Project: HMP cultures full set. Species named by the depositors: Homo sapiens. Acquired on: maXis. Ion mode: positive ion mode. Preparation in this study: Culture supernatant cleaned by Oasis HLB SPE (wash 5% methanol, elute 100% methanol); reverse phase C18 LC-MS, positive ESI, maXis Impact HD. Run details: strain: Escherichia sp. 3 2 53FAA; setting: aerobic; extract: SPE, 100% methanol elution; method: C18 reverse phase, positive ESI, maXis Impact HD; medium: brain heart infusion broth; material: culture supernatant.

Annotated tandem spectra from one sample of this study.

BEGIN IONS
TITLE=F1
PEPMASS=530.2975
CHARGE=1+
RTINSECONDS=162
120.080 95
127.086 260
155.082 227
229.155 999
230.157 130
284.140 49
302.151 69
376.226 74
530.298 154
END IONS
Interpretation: Likely formula C27H39N5O6 ([M+H]+, ion C27H40N5O6+). Class: Polypeptides.
Fragment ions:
120.080 C8H10N+
127.086 C6H11N2O+
155.082 C7H11N2O2+
229.155 C11H21N2O3+
284.140 C16H18N3O2+
376.226 C25H30NO2+
530.298 C27H40N5O6+ (precursor)
Candidates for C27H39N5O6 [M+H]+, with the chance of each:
CCC(C)C(NC(=O)C1CCCN1C(=O)C(Cc1ccccc1)NC(=O)C1CCCN1C(=O)CN)C(=O)O 49%
CC(C)CC(NC(=O)C1CCCN1C(=O)C(Cc1ccccc1)NC(=O)C1CCCN1C(=O)CN)C(=O)O 21%
other 30%

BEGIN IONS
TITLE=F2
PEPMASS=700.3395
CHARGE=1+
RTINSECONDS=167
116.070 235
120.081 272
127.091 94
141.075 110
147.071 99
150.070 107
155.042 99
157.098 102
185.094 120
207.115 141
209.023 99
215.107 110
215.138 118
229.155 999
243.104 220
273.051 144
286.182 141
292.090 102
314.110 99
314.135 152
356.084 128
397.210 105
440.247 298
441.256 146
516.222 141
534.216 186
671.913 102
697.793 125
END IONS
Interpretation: Ion C38H44F2N7O4+; neutral C38H43F2N7O4, RDBE 20; structure open.
Fragment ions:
116.070 C5H10NO2+
127.091 C8H12F+
155.042 C7H5F2N2+
157.098 C7H13N2O2+
215.138 C10H19N2O3+
229.155 C11H21N2O3+
292.090 C14H12F2N3O2+
516.222 C29H28F2N5O2+

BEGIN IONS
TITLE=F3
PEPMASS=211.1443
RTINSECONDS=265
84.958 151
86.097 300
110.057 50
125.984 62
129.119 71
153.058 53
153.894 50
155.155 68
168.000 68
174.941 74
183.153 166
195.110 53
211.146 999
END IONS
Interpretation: No annotation.
